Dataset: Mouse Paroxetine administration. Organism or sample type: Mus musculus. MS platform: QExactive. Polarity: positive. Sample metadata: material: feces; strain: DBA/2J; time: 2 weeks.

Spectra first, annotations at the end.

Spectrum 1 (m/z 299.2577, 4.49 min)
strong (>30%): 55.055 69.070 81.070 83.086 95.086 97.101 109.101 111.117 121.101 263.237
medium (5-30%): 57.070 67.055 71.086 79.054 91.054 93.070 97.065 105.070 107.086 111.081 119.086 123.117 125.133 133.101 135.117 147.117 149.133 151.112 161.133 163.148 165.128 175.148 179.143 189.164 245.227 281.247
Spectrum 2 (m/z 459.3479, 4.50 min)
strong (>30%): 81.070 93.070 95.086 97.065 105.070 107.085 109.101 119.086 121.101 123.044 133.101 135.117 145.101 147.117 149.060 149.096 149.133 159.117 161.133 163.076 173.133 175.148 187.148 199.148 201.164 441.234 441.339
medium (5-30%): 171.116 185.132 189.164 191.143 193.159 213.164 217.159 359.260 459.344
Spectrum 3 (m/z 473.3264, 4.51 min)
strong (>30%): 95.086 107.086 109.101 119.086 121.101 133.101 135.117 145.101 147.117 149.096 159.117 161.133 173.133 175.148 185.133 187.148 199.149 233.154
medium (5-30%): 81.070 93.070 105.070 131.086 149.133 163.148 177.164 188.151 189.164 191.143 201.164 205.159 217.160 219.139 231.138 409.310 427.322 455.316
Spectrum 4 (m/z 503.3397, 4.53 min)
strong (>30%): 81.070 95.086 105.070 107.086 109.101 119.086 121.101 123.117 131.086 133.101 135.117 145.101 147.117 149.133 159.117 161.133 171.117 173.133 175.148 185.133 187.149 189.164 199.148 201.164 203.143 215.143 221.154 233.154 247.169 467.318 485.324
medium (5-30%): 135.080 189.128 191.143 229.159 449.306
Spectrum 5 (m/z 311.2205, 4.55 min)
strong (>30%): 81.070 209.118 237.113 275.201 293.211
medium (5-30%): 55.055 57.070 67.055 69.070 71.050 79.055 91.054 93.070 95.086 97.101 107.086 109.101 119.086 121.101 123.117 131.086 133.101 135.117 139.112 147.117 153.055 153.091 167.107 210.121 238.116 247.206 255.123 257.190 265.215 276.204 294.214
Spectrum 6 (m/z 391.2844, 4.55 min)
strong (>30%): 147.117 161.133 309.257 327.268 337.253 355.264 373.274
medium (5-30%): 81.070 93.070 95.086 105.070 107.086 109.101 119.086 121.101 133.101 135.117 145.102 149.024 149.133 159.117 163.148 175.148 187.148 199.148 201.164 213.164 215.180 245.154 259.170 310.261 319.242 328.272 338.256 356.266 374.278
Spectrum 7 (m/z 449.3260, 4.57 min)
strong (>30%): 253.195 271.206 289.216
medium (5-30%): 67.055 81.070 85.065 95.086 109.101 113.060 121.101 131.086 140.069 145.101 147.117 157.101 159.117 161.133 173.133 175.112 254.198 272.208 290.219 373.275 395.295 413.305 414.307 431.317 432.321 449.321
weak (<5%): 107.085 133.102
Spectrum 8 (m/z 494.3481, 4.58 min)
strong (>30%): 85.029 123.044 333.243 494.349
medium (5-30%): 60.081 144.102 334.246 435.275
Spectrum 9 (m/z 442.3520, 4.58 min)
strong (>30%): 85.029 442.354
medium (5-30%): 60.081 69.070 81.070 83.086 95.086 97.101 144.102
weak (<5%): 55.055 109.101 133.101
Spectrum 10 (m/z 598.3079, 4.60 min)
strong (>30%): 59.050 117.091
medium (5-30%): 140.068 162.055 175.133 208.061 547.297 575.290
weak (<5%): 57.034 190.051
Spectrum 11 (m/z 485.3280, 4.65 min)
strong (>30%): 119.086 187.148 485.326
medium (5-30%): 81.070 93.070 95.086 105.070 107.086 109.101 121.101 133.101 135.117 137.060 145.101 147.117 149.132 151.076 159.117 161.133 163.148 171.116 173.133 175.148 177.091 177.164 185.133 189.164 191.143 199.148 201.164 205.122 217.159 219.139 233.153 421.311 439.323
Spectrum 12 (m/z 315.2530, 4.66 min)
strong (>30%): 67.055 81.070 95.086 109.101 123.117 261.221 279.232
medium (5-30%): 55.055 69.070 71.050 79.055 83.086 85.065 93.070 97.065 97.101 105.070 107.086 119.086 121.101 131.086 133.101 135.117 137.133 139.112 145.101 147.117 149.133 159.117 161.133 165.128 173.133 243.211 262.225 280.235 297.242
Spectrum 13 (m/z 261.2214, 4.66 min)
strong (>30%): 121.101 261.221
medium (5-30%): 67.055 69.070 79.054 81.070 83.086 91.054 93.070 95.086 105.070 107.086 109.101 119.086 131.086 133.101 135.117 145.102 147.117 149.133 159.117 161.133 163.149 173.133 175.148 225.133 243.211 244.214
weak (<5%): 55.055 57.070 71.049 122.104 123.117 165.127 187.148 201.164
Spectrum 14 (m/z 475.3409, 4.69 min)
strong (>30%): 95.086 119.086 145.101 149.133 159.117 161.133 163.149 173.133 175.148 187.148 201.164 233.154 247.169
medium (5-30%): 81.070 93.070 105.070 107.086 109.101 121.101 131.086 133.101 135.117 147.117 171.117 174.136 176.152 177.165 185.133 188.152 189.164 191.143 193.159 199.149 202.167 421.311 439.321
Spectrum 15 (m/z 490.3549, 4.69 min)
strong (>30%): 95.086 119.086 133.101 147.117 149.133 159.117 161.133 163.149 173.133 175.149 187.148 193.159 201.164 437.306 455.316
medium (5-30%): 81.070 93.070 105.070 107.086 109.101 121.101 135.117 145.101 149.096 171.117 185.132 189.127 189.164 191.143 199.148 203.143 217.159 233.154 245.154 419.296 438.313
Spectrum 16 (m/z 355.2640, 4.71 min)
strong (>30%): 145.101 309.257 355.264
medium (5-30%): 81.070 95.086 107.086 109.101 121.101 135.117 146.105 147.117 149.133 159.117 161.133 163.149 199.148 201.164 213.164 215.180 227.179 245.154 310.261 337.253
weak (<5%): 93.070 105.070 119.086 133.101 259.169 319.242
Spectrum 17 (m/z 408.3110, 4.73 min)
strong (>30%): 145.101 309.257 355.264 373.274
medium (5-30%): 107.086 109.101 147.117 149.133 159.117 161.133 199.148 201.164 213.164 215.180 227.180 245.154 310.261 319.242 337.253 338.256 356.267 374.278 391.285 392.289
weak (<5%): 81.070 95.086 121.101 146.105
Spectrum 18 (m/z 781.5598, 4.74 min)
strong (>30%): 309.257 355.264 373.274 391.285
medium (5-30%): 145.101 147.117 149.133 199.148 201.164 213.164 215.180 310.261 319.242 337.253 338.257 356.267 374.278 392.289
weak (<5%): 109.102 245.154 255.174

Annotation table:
1 (299.2577): Ion formula C18H35O3+; adduct and structure open. (p = 1.00).
Peak assignments: m/z 55.055 C4H7+ | m/z 57.070 C4H9+ | m/z 67.055 C5H7+ | m/z 69.070 C5H9+ | m/z 71.086 C5H11+ | m/z 79.054 C6H7+ | m/z 81.070 C6H9+ | m/z 83.086 C6H11+ | m/z 91.054 C7H7+ | m/z 93.070 C7H9+ | m/z 95.086 C7H11+ | m/z 97.065 C6H9O+ | m/z 97.101 C7H13+ | m/z 105.070 C8H9+ | m/z 107.086 C8H11+ | m/z 109.101 C8H13+ | m/z 111.081 C7H11O+ | m/z 111.117 C8H15+ | m/z 119.086 C9H11+ | m/z 121.101 C9H13+ | m/z 123.117 C9H15+ | m/z 125.133 C9H17+ | m/z 133.101 C10H13+ | m/z 135.117 C10H15+ | m/z 147.117 C11H15+ | m/z 149.133 C11H17+ | m/z 151.112 C10H15O+ | m/z 161.133 C12H17+ | m/z 163.148 C12H19+ | m/z 245.227 C18H29+ | m/z 263.237 C18H31O+ | m/z 281.247 C18H33O2+
2 (459.3479): Ion formula probably C29H47O4+. Another ion of the same compound would help confirm this.
Peak assignments: m/z 81.070 C6H9+ | m/z 93.070 C7H9+ | m/z 95.086 C7H11+ | m/z 97.065 C6H9O+ | m/z 105.070 C8H9+ | m/z 107.085 C8H11+ | m/z 109.101 C8H13+ | m/z 119.086 C9H11+ | m/z 121.101 C9H13+ | m/z 123.044 C7H7O2+ | m/z 133.101 C10H13+ | m/z 135.117 C10H15+ | m/z 145.101 C11H13+ | m/z 147.117 C11H15+ | m/z 149.060 C9H9O2+ | m/z 149.096 C10H13O+ | m/z 149.133 C11H17+ | m/z 159.117 C12H15+ | m/z 161.133 C12H17+ | m/z 163.076 C10H11O2+ | m/z 171.116 C13H15+ | m/z 173.133 C13H17+ | m/z 175.148 C13H19+ | m/z 185.132 C14H17+ | m/z 187.148 C14H19+ | m/z 189.164 C14H21+ | m/z 191.143 C13H19O+ | m/z 193.159 C13H21O+ | m/z 199.148 C15H19+ | m/z 201.164 C15H21+ | m/z 213.164 C16H21+ | m/z 217.159 C15H21O+ | m/z 359.260 C23H35O3+ | m/z 441.339 C29H45O3+ | m/z 459.344 C29H47O4+ (precursor)
3 (473.3264): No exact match. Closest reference: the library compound, C=C(C)C1CCC2(C(=O)O)CCC3(C)C(CCC4C5(C)CCC(=O)C(C)(C)C5C(O)CC43C)C12 ([M+H]+ 471.3469), shifted by +1.9793 (+O -CH2). Ion C29H45O5+, neutral C29H44O5. The link is tentative.
Peak assignments: m/z 81.070 C6H9+ | m/z 93.070 C7H9+ | m/z 95.086 C7H11+ | m/z 105.070 C8H9+ | m/z 107.086 C8H11+ | m/z 109.101 C8H13+ | m/z 119.086 C9H11+ | m/z 121.101 C9H13+ | m/z 131.086 C10H11+ | m/z 133.101 C10H13+ | m/z 135.117 C10H15+ | m/z 145.101 C11H13+ | m/z 147.117 C11H15+ | m/z 149.096 C10H13O+ | m/z 149.133 C11H17+ | m/z 159.117 C12H15+ | m/z 161.133 C12H17+ | m/z 163.148 C12H19+ | m/z 173.133 C13H17+ | m/z 175.148 C13H19+ | m/z 177.164 C13H21+ | m/z 185.133 C14H17+ | m/z 187.148 C14H19+ | m/z 189.164 C14H21+ | m/z 191.143 C13H19O+ | m/z 199.149 C15H19+ | m/z 201.164 C15H21+ | m/z 205.159 C14H21O+ | m/z 217.160 C15H21O+ | m/z 219.139 C14H19O2+ | m/z 233.154 C15H21O2+ | m/z 409.310 C28H41O2+ | m/z 455.316 C29H43O4+
4 (503.3397): [M+H]+ of C30H46O6. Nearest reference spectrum ilexgeninA, CC1CCC2(C(=O)O)CCC3(C)C(=CCC4C5(C)CCC(O)C(C)(C(=O)O)C5CCC43C)C2C1(C)O; the fit is partial, so an isomer is as likely.
Peak assignments: m/z 81.070 C6H9+ | m/z 95.086 C7H11+ | m/z 105.070 C8H9+ | m/z 107.086 C8H11+ | m/z 109.101 C8H13+ | m/z 119.086 C9H11+ | m/z 121.101 C9H13+ | m/z 131.086 C10H11+ | m/z 133.101 C10H13+ | m/z 135.117 C10H15+ | m/z 145.101 C11H13+ | m/z 147.117 C11H15+ | m/z 149.133 C11H17+ | m/z 159.117 C12H15+ | m/z 161.133 C12H17+ | m/z 171.117 C13H15+ | m/z 173.133 C13H17+ | m/z 175.148 C13H19+ | m/z 185.133 C14H17+ | m/z 187.149 C14H19+ | m/z 189.164 C14H21+ | m/z 199.148 C15H19+ | m/z 201.164 C15H21+ | m/z 221.154 C14H21O2+ | m/z 247.169 C16H23O2+ | m/z 467.318 C30H43O4+
5 (311.2205): Ion formula C18H31O4+; adduct and structure open.
Peak assignments: m/z 55.055 C4H7+ | m/z 57.070 C4H9+ | m/z 67.055 C5H7+ | m/z 69.070 C5H9+ | m/z 71.050 C4H7O+ | m/z 79.055 C6H7+ | m/z 81.070 C6H9+ | m/z 91.054 C7H7+ | m/z 93.070 C7H9+ | m/z 95.086 C7H11+ | m/z 97.101 C7H13+ | m/z 107.086 C8H11+ | m/z 109.101 C8H13+ | m/z 119.086 C9H11+ | m/z 121.101 C9H13+ | m/z 123.117 C9H15+ | m/z 131.086 C10H11+ | m/z 133.101 C10H13+ | m/z 135.117 C10H15+ | m/z 139.112 C9H15O+ | m/z 147.117 C11H15+ | m/z 153.055 C8H9O3+ | m/z 153.091 C9H13O2+ | m/z 167.107 C10H15O2+ | m/z 209.118 C12H17O3+ | m/z 247.206 C17H27O+ | m/z 257.190 C18H25O+ | m/z 265.215 C17H29O2+ | m/z 275.201 C18H27O2+ | m/z 293.211 C18H29O3+
6 (391.2844): Neutral formula C24H38O4 ([M+H]+); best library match 12-Ketolithocholic acid, SMILES CC(CCC(=O)O)C1CCC2C3CCC4CC(O)CCC4(C)C3CC(=O)C12C. Belongs to Lipids and lipid-like molecules / Steroids and steroid derivatives.
Peak assignments: m/z 95.086 C7H11+ | m/z 105.070 C8H9+ | m/z 107.086 C8H11+ | m/z 109.101 C8H13+ | m/z 119.086 C9H11+ | m/z 121.101 C9H13+ | m/z 133.101 C10H13+ | m/z 135.117 C10H15+ | m/z 145.102 C11H13+ | m/z 147.117 C11H15+ | m/z 149.133 C11H17+ | m/z 159.117 C12H15+ | m/z 161.133 C12H17+ | m/z 163.148 C12H19+ | m/z 175.148 C13H19+ | m/z 187.148 C14H19+ | m/z 199.148 C15H19+ | m/z 201.164 C15H21+ | m/z 213.164 C16H21+ | m/z 215.180 C16H23+ | m/z 245.154 C16H21O2+ | m/z 259.170 C17H23O2+ | m/z 309.257 C23H33+ | m/z 319.242 C24H31+ | m/z 327.268 C23H35O+ | m/z 337.253 C24H33O+ | m/z 355.264 C24H35O2+ | m/z 373.274 C24H37O3+
7 (449.3260): Likely formula C27H44O5 ([M+H]+, ion C27H45O5+). Class: Steroids and steroid derivatives.
Peak assignments: m/z 67.055 C5H7+ | m/z 81.070 C6H9+ | m/z 85.065 C5H9O+ | m/z 95.086 C7H11+ | m/z 107.085 C8H11+ | m/z 109.101 C8H13+ | m/z 113.060 C6H9O2+ | m/z 121.101 C9H13+ | m/z 131.086 C10H11+ | m/z 133.102 C10H13+ | m/z 145.101 C11H13+ | m/z 147.117 C11H15+ | m/z 157.101 C12H13+ | m/z 159.117 C12H15+ | m/z 161.133 C12H17+ | m/z 173.133 C13H17+ | m/z 175.112 C12H15O+ | m/z 271.206 C19H27O+ | m/z 289.216 C19H29O2+ | m/z 373.275 C24H37O3+ | m/z 395.295 C27H39O2+ | m/z 413.305 C27H41O3+ | m/z 431.317 C27H43O4+
8 (494.3481): CAR 21:4;O2, C28H47NO6, [M+H]+; acylcarnitine by its class-specific fragments.
Peak assignments: m/z 60.081 C3H10N+ | m/z 85.029 C4H5O2+ | m/z 123.044 C7H7O2+ | m/z 144.102 C7H14NO2+ | m/z 333.243 C21H33O3+ | m/z 435.275 C25H39O6+ | m/z 494.349 C28H48NO6+ (precursor)
9 (442.3520): Lipid: CAR 18:1;O (C25H47NO5, [M+H]+).
Peak assignments: m/z 55.055 C4H7+ | m/z 60.081 C3H10N+ | m/z 69.070 C5H9+ | m/z 81.070 C6H9+ | m/z 83.086 C6H11+ | m/z 85.029 C4H5O2+ | m/z 95.086 C7H11+ | m/z 97.101 C7H13+ | m/z 109.101 C8H13+ | m/z 133.101 C10H13+ | m/z 144.102 C7H14NO2+ | m/z 442.354 C25H48NO5+ (precursor)
10 (598.3079): No confident match or formula.
11 (485.3280): Level 3: related to the [M+H-H2O]+ ion of Asiatic Acid, CC1CCC2(C(=O)O)CCC3(C)C(=CCC4C5(C)CC(O)C(O)C(C)(CO)C5CCC43C)C2C1C, with +O -H2 (+13.9793 Da). Ion formula C30H45O5+. Treat the relationship as a lead only.
Peak assignments: m/z 81.070 C6H9+ | m/z 93.070 C7H9+ | m/z 95.086 C7H11+ | m/z 105.070 C8H9+ | m/z 107.086 C8H11+ | m/z 109.101 C8H13+ | m/z 119.086 C9H11+ | m/z 121.101 C9H13+ | m/z 133.101 C10H13+ | m/z 135.117 C10H15+ | m/z 145.101 C11H13+ | m/z 147.117 C11H15+ | m/z 149.132 C11H17+ | m/z 159.117 C12H15+ | m/z 161.133 C12H17+ | m/z 163.148 C12H19+ | m/z 171.116 C13H15+ | m/z 173.133 C13H17+ | m/z 175.148 C13H19+ | m/z 177.164 C13H21+ | m/z 187.148 C14H19+ | m/z 189.164 C14H21+ | m/z 191.143 C13H19O+ | m/z 199.148 C15H19+ | m/z 201.164 C15H21+ | m/z 205.122 C13H17O2+ | m/z 217.159 C15H21O+ | m/z 219.139 C14H19O2+ | m/z 233.153 C15H21O2+ | m/z 421.311 C29H41O2+ | m/z 439.323 C29H43O3+ | m/z 485.326 C30H45O5+ (precursor)
12 (315.2530): Likely formula C18H34O4 ([M+H]+, ion C18H35O4+). (p = 0.80).
Peak assignments: m/z 55.055 C4H7+ | m/z 67.055 C5H7+ | m/z 69.070 C5H9+ | m/z 71.050 C4H7O+ | m/z 79.055 C6H7+ | m/z 81.070 C6H9+ | m/z 83.086 C6H11+ | m/z 85.065 C5H9O+ | m/z 93.070 C7H9+ | m/z 95.086 C7H11+ | m/z 97.065 C6H9O+ | m/z 97.101 C7H13+ | m/z 105.070 C8H9+ | m/z 107.086 C8H11+ | m/z 109.101 C8H13+ | m/z 119.086 C9H11+ | m/z 121.101 C9H13+ | m/z 123.117 C9H15+ | m/z 131.086 C10H11+ | m/z 133.101 C10H13+ | m/z 135.117 C10H15+ | m/z 137.133 C10H17+ | m/z 139.112 C9H15O+ | m/z 145.101 C11H13+ | m/z 147.117 C11H15+ | m/z 149.133 C11H17+ | m/z 159.117 C12H15+ | m/z 161.133 C12H17+ | m/z 165.128 C11H17O+ | m/z 173.133 C13H17+ | m/z 243.211 C18H27+ | m/z 261.221 C18H29O+ | m/z 279.232 C18H31O2+ | m/z 297.242 C18H33O3+
Ranked candidates for C18H34O4 [M+H]+: 18-hydroxy-(9,10)-epoxy-octadecanoate, O=C(O)CCCCCCCC1OC1CCCCCCCCO, p=10% | not listed, p=90%
13 (261.2214): Ion formula C18H29O+; adduct and structure open.
Peak assignments: m/z 55.055 C4H7+ | m/z 57.070 C4H9+ | m/z 67.055 C5H7+ | m/z 69.070 C5H9+ | m/z 71.049 C4H7O+ | m/z 79.054 C6H7+ | m/z 81.070 C6H9+ | m/z 83.086 C6H11+ | m/z 91.054 C7H7+ | m/z 93.070 C7H9+ | m/z 95.086 C7H11+ | m/z 105.070 C8H9+ | m/z 107.086 C8H11+ | m/z 109.101 C8H13+ | m/z 119.086 C9H11+ | m/z 121.101 C9H13+ | m/z 123.117 C9H15+ | m/z 131.086 C10H11+ | m/z 133.101 C10H13+ | m/z 135.117 C10H15+ | m/z 145.102 C11H13+ | m/z 147.117 C11H15+ | m/z 149.133 C11H17+ | m/z 159.117 C12H15+ | m/z 161.133 C12H17+ | m/z 163.149 C12H19+ | m/z 165.127 C11H17O+ | m/z 173.133 C13H17+ | m/z 175.148 C13H19+ | m/z 187.148 C14H19+ | m/z 201.164 C15H21+ | m/z 243.211 C18H27+ | m/z 261.221 C18H29O+ (precursor)
14 (475.3409): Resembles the [M+H]+ spectrum of ilexgeninA (CC1CCC2(C(=O)O)CCC3(C)C(=CCC4C5(C)CCC(O)C(C)(C(=O)O)C5CCC43C)C2C1(C)O, m/z 503.3367); the precursor differs by -CO. Likely C29H46O5, observed as [M+H]+. Treat the relationship as a lead only.
Peak assignments: m/z 81.070 C6H9+ | m/z 93.070 C7H9+ | m/z 95.086 C7H11+ | m/z 105.070 C8H9+ | m/z 107.086 C8H11+ | m/z 109.101 C8H13+ | m/z 119.086 C9H11+ | m/z 121.101 C9H13+ | m/z 131.086 C10H11+ | m/z 133.101 C10H13+ | m/z 135.117 C10H15+ | m/z 145.101 C11H13+ | m/z 147.117 C11H15+ | m/z 149.133 C11H17+ | m/z 159.117 C12H15+ | m/z 161.133 C12H17+ | m/z 163.149 C12H19+ | m/z 171.117 C13H15+ | m/z 173.133 C13H17+ | m/z 175.148 C13H19+ | m/z 177.165 C13H21+ | m/z 185.133 C14H17+ | m/z 187.148 C14H19+ | m/z 189.164 C14H21+ | m/z 191.143 C13H19O+ | m/z 193.159 C13H21O+ | m/z 199.149 C15H19+ | m/z 201.164 C15H21+ | m/z 247.169 C16H23O2+ | m/z 421.311 C29H41O2+ | m/z 439.321 C29H43O3+
15 (490.3549): Likely formula C29H44O5 ([M+NH4]+, ion C29H48NO5+). (p = 0.97).
Peak assignments: m/z 81.070 C6H9+ | m/z 93.070 C7H9+ | m/z 95.086 C7H11+ | m/z 105.070 C8H9+ | m/z 107.086 C8H11+ | m/z 109.101 C8H13+ | m/z 119.086 C9H11+ | m/z 121.101 C9H13+ | m/z 133.101 C10H13+ | m/z 135.117 C10H15+ | m/z 145.101 C11H13+ | m/z 147.117 C11H15+ | m/z 149.096 C10H13O+ | m/z 149.133 C11H17+ | m/z 159.117 C12H15+ | m/z 161.133 C12H17+ | m/z 163.149 C12H19+ | m/z 171.117 C13H15+ | m/z 173.133 C13H17+ | m/z 175.149 C13H19+ | m/z 185.132 C14H17+ | m/z 187.148 C14H19+ | m/z 189.127 C13H17O+ | m/z 189.164 C14H21+ | m/z 191.143 C13H19O+ | m/z 193.159 C13H21O+ | m/z 199.148 C15H19+ | m/z 201.164 C15H21+ | m/z 203.143 C14H19O+ | m/z 217.159 C15H21O+ | m/z 233.154 C15H21O2+ | m/z 245.154 C16H21O2+ | m/z 419.296 C29H39O2+ | m/z 437.306 C29H41O3+ | m/z 438.313 C29H42O3+• | m/z 455.316 C29H43O4+
16 (355.2640): Ion formula C24H35O2+; adduct and structure open. Possibly formed in the source. May be an in-source fragment of 17.
Peak assignments: m/z 81.070 C6H9+ | m/z 93.070 C7H9+ | m/z 95.086 C7H11+ | m/z 105.070 C8H9+ | m/z 107.086 C8H11+ | m/z 109.101 C8H13+ | m/z 119.086 C9H11+ | m/z 121.101 C9H13+ | m/z 133.101 C10H13+ | m/z 135.117 C10H15+ | m/z 145.101 C11H13+ | m/z 147.117 C11H15+ | m/z 149.133 C11H17+ | m/z 159.117 C12H15+ | m/z 161.133 C12H17+ | m/z 163.149 C12H19+ | m/z 199.148 C15H19+ | m/z 201.164 C15H21+ | m/z 213.164 C16H21+ | m/z 215.180 C16H23+ | m/z 227.179 C17H23+ | m/z 245.154 C16H21O2+ | m/z 259.169 C17H23O2+ | m/z 309.257 C23H33+ | m/z 319.242 C24H31+ | m/z 337.253 C24H33O+ | m/z 355.264 C24H35O2+ (precursor)
17 (408.3110): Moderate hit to 12-Ketolithocholic acid, CC(CCC(=O)O)C1CCC2C3CCC4CC(O)CCC4(C)C3CC(=O)C12C; C24H38O4 as [M+NH4]+. The formula is firmer than the structure. Class: Lipids and lipid-like molecules / Steroids and steroid derivatives.
Peak assignments: m/z 81.070 C6H9+ | m/z 95.086 C7H11+ | m/z 107.086 C8H11+ | m/z 109.101 C8H13+ | m/z 121.101 C9H13+ | m/z 145.101 C11H13+ | m/z 147.117 C11H15+ | m/z 149.133 C11H17+ | m/z 159.117 C12H15+ | m/z 161.133 C12H17+ | m/z 199.148 C15H19+ | m/z 201.164 C15H21+ | m/z 213.164 C16H21+ | m/z 215.180 C16H23+ | m/z 309.257 C23H33+ | m/z 337.253 C24H33O+ | m/z 355.264 C24H35O2+ | m/z 373.274 C24H37O3+ | m/z 391.285 C24H39O4+
18 (781.5598): Ion formula C48H77O8+; adduct and structure open.
Peak assignments: m/z 109.102 C8H13+ | m/z 145.101 C11H13+ | m/z 147.117 C11H15+ | m/z 149.133 C11H17+ | m/z 199.148 C15H19+ | m/z 201.164 C15H21+ | m/z 213.164 C16H21+ | m/z 215.180 C16H23+ | m/z 245.154 C16H21O2+ | m/z 255.174 C18H23O+ | m/z 309.257 C23H33+ | m/z 319.242 C24H31+ | m/z 337.253 C24H33O+ | m/z 355.264 C24H35O2+ | m/z 373.274 C24H37O3+ | m/z 391.285 C24H39O4+
